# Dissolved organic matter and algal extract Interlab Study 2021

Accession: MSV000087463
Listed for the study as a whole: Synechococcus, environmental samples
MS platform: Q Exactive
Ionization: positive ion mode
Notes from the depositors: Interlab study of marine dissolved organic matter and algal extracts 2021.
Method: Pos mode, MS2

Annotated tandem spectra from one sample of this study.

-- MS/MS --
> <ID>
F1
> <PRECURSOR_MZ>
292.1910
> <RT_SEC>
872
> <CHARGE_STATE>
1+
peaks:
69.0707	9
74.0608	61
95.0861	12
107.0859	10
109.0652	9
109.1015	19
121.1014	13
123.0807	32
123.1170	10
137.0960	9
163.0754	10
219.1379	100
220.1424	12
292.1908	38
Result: Ion formula C17H26NO3+; adduct and structure open.
Annotated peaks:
69.0707: C5H9+
74.0608: C3H8NO+
95.0861: C7H11+ loss of C10H15NO3
107.0859: C8H11+ loss of C9H15NO3
109.0652: C7H9O+ loss of C10H17NO2
109.1015: C8H13+ loss of C9H13NO3
123.1170: C9H15+ loss of C8H11NO3
137.0960: C9H13O+ loss of C8H13NO2
163.0754: C10H11O2+ loss of C7H15NO
219.1379: C14H19O2+ loss of C3H7NO
292.1908: C17H26NO3+ (precursor)

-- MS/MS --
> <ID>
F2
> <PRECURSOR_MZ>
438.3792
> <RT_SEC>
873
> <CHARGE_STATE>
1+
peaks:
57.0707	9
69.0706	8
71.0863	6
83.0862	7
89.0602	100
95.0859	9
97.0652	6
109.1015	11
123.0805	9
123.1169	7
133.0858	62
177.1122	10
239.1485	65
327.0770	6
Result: Ion C23H52NO6+, likely [M+NH4]+ of C23H48O6; structure open. Class: Organooxygen compounds.
Annotated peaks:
57.0707: C4H9+
69.0706: C5H9+
71.0863: C5H11+
83.0862: C6H11+
95.0859: C7H11+
97.0652: C6H9O+
109.1015: C8H13+
123.1169: C9H15+
Ranked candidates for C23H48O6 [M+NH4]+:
2-[2-[2-[2-(2-tridecoxyethoxy)ethoxy]ethoxy]ethoxy]ethanol, CCCCCCCCCCCCCOCCOCCOCCOCCOCCO: 0.30
other: 0.70

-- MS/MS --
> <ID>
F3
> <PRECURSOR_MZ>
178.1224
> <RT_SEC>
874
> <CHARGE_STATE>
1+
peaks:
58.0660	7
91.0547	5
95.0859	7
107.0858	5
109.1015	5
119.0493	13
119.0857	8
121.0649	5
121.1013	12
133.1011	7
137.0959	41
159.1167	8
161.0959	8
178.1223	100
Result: Ion formula C11H16NO+; adduct and structure open.
Annotated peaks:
58.0660: C3H8N+ loss of C8H8O
91.0547: C7H7+ loss of C4H9NO
95.0859: C7H11+ loss of C4H5NO
107.0858: C8H11+ loss of C3H5NO
109.1015: C8H13+ loss of C3H3NO
119.0493: C8H7O+ loss of C3H9N
119.0857: C9H11+ loss of C2H5NO
121.0649: C8H9O+ loss of C3H7N
137.0959: C9H13O+ loss of C2H3N
161.0959: C11H13O+ loss of NH3
178.1223: C11H16NO+ (precursor)

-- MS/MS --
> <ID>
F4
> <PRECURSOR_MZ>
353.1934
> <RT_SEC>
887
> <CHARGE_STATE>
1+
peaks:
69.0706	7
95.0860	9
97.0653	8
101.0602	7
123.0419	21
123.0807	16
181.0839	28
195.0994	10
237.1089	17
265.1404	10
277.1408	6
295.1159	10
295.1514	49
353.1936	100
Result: Ion C17H30NaO6+, likely [M+Na]+ of C17H30O6; structure open.
Annotated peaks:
69.0706: C5H9+
95.0860: C7H11+
97.0653: C6H9O+
101.0602: C5H9O2+
123.0419: C5H8NaO2+
181.0839: C8H14NaO3+ loss of C9H16O3
195.0994: C9H16NaO3+ loss of C8H14O3
277.1408: C14H22NaO4+ loss of C3H8O2
295.1159: C13H20NaO6+ loss of C4H10
295.1514: C14H24NaO5+ loss of C3H6O
353.1936: C17H30NaO6+ (precursor)
